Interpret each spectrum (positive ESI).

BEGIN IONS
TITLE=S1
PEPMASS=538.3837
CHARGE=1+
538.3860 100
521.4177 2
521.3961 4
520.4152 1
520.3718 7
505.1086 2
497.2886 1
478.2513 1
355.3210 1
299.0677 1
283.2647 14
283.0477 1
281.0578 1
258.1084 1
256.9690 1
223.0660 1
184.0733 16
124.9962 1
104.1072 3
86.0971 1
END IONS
Lipid: LPC 19:0 (C27H56NO7P, [M+H]+). Branching and the place of the chain on the backbone are not determined. tR 2.9 min.
Annotated peaks: 538.3860 = C27H57NO7P+ precursor | 355.3210 = C22H43O3+ | 283.2647 = C18H35O2+ | 258.1084 = C8H21NO6P+ | 184.0733 = C5H15NO4P+ | 104.1072 = C5H14NO+ | 86.0971 = C5H12N+

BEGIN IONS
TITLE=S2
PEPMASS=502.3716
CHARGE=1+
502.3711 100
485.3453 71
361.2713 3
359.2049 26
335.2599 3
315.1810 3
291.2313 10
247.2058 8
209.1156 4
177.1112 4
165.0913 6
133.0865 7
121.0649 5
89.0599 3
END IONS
C27H52NO7+; most likely C27H48O7 as [M+NH4]+. No structure assigned. Likely class: Benzene and substituted derivatives. Estimated probability 0.90. tR 1.5 min.
Candidates for C27H48O7 [M+NH4]+, with the chance of each: CCCCCCC(C)(C)c1ccc(OCCOCCOCCOCCOCCOCCO)cc1 0.13 | CCCCCCCCCc1ccc(OCCOCCOCCOCCOCCOCCO)cc1 0.12 | something else 0.75
Annotated peaks: 502.3711 = C27H52NO7+ precursor | 485.3453 = C27H49O7+ loss of NH3 | 359.2049 = C18H31O7+ | 315.1810 = C16H27O6+ | 247.2058 = C17H27O+ | 165.0913 = C10H13O2+ | 121.0649 = C8H9O+

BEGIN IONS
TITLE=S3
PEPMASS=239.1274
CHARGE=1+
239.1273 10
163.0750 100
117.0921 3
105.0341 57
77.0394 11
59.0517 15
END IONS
C13H19O4+; most likely C13H18O4 as [M+H]+. No structure assigned. Estimated probability 0.97. tR 0.5 min.
Candidates for C13H18O4 [M+H]+, with the chance of each: 1-(2-hydroxypropoxy)propan-2-yl benzoate, CC(O)COCC(C)OC(=O)c1ccccc1 0.30 | 3-(3-hydroxypropoxy)propyl benzoate, O=C(OCCCOCCCO)c1ccccc1 0.12 | 2-(2-hydroxypropoxy)propyl benzoate, CC(O)COC(C)COC(=O)c1ccccc1 0.06 | 1-(1-hydroxypropan-2-yloxy)propan-2-yl benzoate, CC(CO)OCC(C)OC(=O)c1ccccc1 0.06 | 2-(1-hydroxypropan-2-yloxy)propyl benzoate, CC(CO)OC(C)COC(=O)c1ccccc1 0.03 | something else 0.43
Annotated peaks: 239.1273 = C13H19O4+ precursor | 163.0750 = C10H11O2+ loss of C3H8O2 | 105.0341 = C7H5O+ | 77.0394 = C6H5+

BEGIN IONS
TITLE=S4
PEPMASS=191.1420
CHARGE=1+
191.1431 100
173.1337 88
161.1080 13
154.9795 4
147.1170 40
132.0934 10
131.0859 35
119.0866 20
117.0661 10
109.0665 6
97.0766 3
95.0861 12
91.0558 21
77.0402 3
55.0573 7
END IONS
The ion is C13H19O+. Estimated probability 0.99. tR 3.3 min.
Annotated peaks: 191.1431 = C13H19O+ precursor | 173.1337 = C13H17+ loss of H2O | 147.1170 = C11H15+ loss of C2H4O | 132.0934 = C10H12+• | 131.0859 = C10H11+ loss of C3H8O | 119.0866 = C9H11+ loss of C4H8O | 95.0861 = C7H11+ loss of C6H8O

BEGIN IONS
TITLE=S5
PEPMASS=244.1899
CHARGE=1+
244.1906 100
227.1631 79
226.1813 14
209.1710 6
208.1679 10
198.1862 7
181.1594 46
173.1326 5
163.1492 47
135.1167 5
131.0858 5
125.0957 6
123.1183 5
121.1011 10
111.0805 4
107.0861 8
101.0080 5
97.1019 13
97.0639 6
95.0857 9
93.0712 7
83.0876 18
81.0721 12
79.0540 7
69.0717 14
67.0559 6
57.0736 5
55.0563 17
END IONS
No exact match. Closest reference: Brassylic acid, O=C(O)CCCCCCCCCCCC(=O)O ([M+H]+ 245.1747), shifted by -0.9840 (+HN -O). Likely C13H25NO3, observed as [M+H]+. Treat the relationship as a lead only. tR 3.4 min.
Annotated peaks: 244.1906 = C13H26NO3+ precursor | 227.1631 = C13H23O3+ loss of NH3 | 226.1813 = C13H24NO2+ loss of H2O | 198.1862 = C12H24NO+ loss of CH2O2 | 181.1594 = C12H21O+ loss of CH5NO2 | 173.1326 = C13H17+ loss of H9NO3 | 163.1492 = C12H19+ loss of CH7NO3 | 135.1167 = C10H15+ | 131.0858 = C10H11+ | 125.0957 = C8H13O+ | 121.1011 = C9H13+ | 111.0805 = C7H11O+ | 107.0861 = C8H11+ | 97.1019 = C7H13+ | 97.0639 = C6H9O+ | 95.0857 = C7H11+ | 79.0540 = C6H7+

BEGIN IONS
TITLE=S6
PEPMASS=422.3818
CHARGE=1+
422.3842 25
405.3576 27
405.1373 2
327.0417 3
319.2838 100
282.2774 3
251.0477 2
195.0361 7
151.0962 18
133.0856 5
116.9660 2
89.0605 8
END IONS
C23H52NO5+; most likely C23H48O5 as [M+NH4]+. No structure assigned. Likely class: Organooxygen compounds. Estimated probability 0.96. tR 2.9 min.
Annotated peaks: 422.3842 = C23H52NO5+ precursor | 405.3576 = C23H49O5+ loss of NH3 | 319.2838 = C18H39O4+ | 151.0962 = C6H15O4+

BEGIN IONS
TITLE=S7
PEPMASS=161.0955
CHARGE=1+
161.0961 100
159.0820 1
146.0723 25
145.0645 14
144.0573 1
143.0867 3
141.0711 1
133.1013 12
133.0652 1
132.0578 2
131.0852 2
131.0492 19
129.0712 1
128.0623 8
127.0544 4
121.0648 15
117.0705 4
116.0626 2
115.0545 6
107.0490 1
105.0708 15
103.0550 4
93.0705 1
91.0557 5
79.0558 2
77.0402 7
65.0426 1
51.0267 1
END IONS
The ion is C11H13O+. Estimated probability 1.00. tR 2.7 min.
Annotated peaks: 161.0961 = C11H13O+ precursor | 146.0723 = C10H10O+• | 145.0645 = C10H9O+ loss of CH4 | 143.0867 = C11H11+ loss of H2O | 133.1013 = C10H13+ loss of CO | 133.0652 = C9H9O+ loss of C2H4 | 131.0852 = C10H11+ loss of CH2O | 131.0492 = C9H7O+ loss of C2H6 | 128.0623 = C10H8+• | 127.0544 = C10H7+ loss of CH6O | 121.0648 = C8H9O+ loss of C3H4 | 117.0705 = C9H9+ loss of C2H4O | 115.0545 = C9H7+ loss of C2H6O | 107.0490 = C7H7O+ loss of C4H6 | 105.0708 = C8H9+ loss of C3H4O | 103.0550 = C8H7+ loss of C3H6O | 93.0705 = C7H9+ loss of C4H4O

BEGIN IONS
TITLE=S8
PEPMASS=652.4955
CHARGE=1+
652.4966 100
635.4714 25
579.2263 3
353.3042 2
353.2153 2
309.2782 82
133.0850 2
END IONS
C34H70NO10+; most likely C34H66O10 as [M+NH4]+. No structure assigned. Estimated probability 0.99. tR 3.0 min.
Candidates for C34H66O10 [M+NH4]+, with the chance of each: CCCCCCCCC=CCCCCCCCC(=O)OCCOCCOCCOCCOCCOCCOCCOCCO 0.46 | something else 0.54
Annotated peaks: 652.4966 = C34H70NO10+ precursor | 635.4714 = C34H67O10+ loss of NH3 | 309.2782 = C20H37O2+

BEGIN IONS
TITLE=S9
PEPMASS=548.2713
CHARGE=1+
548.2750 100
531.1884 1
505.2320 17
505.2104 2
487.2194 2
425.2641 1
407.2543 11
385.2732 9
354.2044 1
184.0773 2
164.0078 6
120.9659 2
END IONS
The ion is C27H44NNaO7P+. Likely class: Glycerophospholipids. Estimated probability 0.98. tR 1.2 min.
Annotated peaks: 548.2750 = C27H44NNaO7P+ precursor | 505.2320 = C25H39NaO7P+ loss of C2H5N | 487.2194 = C25H37NaO6P+ loss of C2H7NO | 164.0078 = C2H8NNaO4P+

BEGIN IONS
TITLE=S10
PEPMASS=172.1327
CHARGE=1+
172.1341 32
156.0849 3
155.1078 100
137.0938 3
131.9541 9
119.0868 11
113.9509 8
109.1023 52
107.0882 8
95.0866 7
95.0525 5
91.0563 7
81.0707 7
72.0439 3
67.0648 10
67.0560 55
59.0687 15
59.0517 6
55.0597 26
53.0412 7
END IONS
The ion is C9H18NO2+. Estimated probability 0.97. tR 1.8 min.
Annotated peaks: 172.1341 = C9H18NO2+ precursor | 155.1078 = C9H15O2+ loss of NH3 | 109.1023 = C8H13+ loss of CH5NO2 | 95.0866 = C7H11+ loss of C2H7NO2 | 81.0707 = C6H9+ loss of C3H9NO2

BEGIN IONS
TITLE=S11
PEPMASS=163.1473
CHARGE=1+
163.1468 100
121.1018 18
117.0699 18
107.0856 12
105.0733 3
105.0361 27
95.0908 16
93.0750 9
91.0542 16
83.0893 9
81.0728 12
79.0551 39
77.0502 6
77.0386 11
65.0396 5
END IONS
The ion is C12H19+. Estimated probability 0.96. tR 3.3 min.
Annotated peaks: 163.1468 = C12H19+ precursor | 121.1018 = C9H13+ loss of C3H6 | 107.0856 = C8H11+ loss of C4H8 | 91.0542 = C7H7+ loss of C5H12 | 79.0551 = C6H7+ loss of C6H12 | 77.0386 = C6H5+ loss of C6H14 | 65.0396 = C5H5+ loss of C7H14

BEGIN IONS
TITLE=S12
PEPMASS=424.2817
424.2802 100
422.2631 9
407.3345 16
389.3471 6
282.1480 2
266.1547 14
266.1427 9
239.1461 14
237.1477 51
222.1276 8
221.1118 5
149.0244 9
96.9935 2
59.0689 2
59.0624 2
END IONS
No confident match or formula. tR 3.1 min.

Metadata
Species: Mus musculus
This injection: genotype: db/db diabetic; method: positive ion mode; material: Retina; health: diabetic
Dataset: Metabolomics Workbench ST000667 - GNPS - Diabetic Microvascular Plasma/Tissue Comparison
Repository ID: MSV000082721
